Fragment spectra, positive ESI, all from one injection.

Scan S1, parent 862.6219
- major: 264.268 [C18H34N+] / 520.507 [C34H66NO2+]
- moderate: 184.074 / 252.268 [C17H34N+] / 265.272 / 282.277 [C18H36NO+] / 490.497 [C33H64NO+] / 503.493 / 521.510 / 605.547 / 606.551 / 682.563 [C40H76NO7+]
- minor: 135.114 / 603.526
ID: C46H87NO13, [M+H]+: Hex2Cer 18:1;O2/16:0 or an isomer (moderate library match). Belongs to dihexosylceramide. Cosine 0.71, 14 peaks. RT 10.6 min.

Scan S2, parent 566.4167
- major: 425.397 [C27H53O3+] / 426.400
- moderate: 216.062 [C5H15NO6P+] / 394.404 [C26H52NO+]
- minor: 95.087 / 98.985 / 124.015 / 155.011 / 173.019 [C3H10O6P+] / 184.071 / 264.268 / 395.406 / 396.405 / 427.401
ID: LPE 24:0, C29H60NO7P, [M+H]+; lysophosphatidylethanolamine by its class-specific fragments. RT 9.6 min.

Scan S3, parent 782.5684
- major: 146.982 [C2H5NaO4P+] / 599.500 / 723.493 [C39H73NaO8P+ (loss of C3H9N)] / 782.567 [C42H82NNaO8P+ (precursor)]
- moderate: 184.073 / 577.519 / 578.522 / 600.504 / 724.497
- minor: 239.237 / 265.252 / 467.252 / 601.508 / 725.500
ID: Likely formula C42H82NO8P ([M+Na]+, ion C42H82NNaO8P+). Likely class: Glycerophospholipids. Estimated probability 0.95. RT 16.2 min.

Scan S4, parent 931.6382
- major: 466.323
- moderate: 294.311 [C20H40N+] / 312.322 [C20H42NO+] / 448.312 / 467.325
- minor: 155.008 / 295.313 / 313.325 / 392.285 / 423.279 / 449.314 / 468.327
ID: Composition C46H97N2O12P2+; not identified further. Estimated probability 0.93. RT 7.0 min.

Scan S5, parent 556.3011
- major: 415.283 [C26H39O4+]
- moderate: 91.052 [C7H7+] / 107.086 [C8H11+] / 119.084 [C9H11+] / 145.099 [C11H13+] / 368.285 / 416.286 / 417.294
- minor: 99.076 / 105.067 / 117.068 / 131.086 [C10H11+] / 184.072 [C5H15NO4P+] / 185.126
ID: Composition C28H47NO8P+; not identified further. Likely class: Glycerophospholipids. Estimated probability 0.97. RT 6.3 min.

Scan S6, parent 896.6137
- major: 184.070 / 282.275 [C18H36NO+] / 554.505 / 572.516 / 573.515
- moderate: 109.098 / 264.264 / 265.246 / 283.274 / 293.206 / 300.281 / 318.304 / 341.299 / 555.509
ID: Precursor ion composition C53H87NO8P+; no structure assigned. RT 9.9 min.

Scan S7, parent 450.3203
- major: 133.064 [C9H9O+] / 177.129 / 189.164 [C14H21+] / 201.163 [C15H21+] / 215.178 [C16H23+] / 321.256 [C24H33+] / 339.266 [C24H35O+] / 414.301 [C26H40NO3+ (loss of 2 H2O)]
- moderate: 149.132 [C11H17+] / 158.079 [C7H12NO3+] / 161.131 [C12H17+] / 175.145 / 185.132 [C14H17+] / 322.260 [C16H36NO5+]
ID: Composition C26H44NO5+; not identified further. Likely class: Steroids and steroid derivatives. Possibly formed in the source. Estimated probability 1.00. RT 4.2 min.

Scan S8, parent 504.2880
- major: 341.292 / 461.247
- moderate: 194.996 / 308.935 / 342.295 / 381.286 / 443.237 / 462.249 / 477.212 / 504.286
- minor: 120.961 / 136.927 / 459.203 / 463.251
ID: No confident match or formula. RT 6.7 min.

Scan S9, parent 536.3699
- major: 395.351 [C25H47O3+]
- moderate: 95.086 [C7H11+] / 155.009 [C3H8O5P+] / 198.054 / 364.356 [C24H46NO+] / 396.351 / 397.360
- minor: 109.100 [C8H13+] / 111.117 [C8H15+] / 163.017 / 168.953 [C2H2O7P+] / 184.074 / 309.954 / 321.316 [C22H41O+]
ID: Composition C27H55NO7P+; not identified further. Likely class: Glycerophospholipids. Estimated probability 0.99. RT 7.8 min.

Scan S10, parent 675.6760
- major: 338.342 [C22H44NO+]
- moderate: 303.304 [C22H39+] / 321.315 [C22H41O+] / 339.345
- minor: 111.117 [C8H15+] / 114.090 / 135.116 [C10H15+] / 139.111 [C9H15O+] / 142.122 [C8H16NO+] / 149.132 [C11H17+] / 153.127 / 184.169 / 304.307 / 322.320
ID: Composition C44H87N2O2+; not identified further. Likely class: Fatty Acyls. Estimated probability 0.99. RT 10.6 min.

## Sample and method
Species: Homo sapiens
Mass spectrometer: maXis
Study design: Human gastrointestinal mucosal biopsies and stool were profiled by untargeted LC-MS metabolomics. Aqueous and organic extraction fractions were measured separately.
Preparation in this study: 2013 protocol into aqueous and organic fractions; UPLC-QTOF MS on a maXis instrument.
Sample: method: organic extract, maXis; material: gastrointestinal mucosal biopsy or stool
Data set: Human dataset
MassIVE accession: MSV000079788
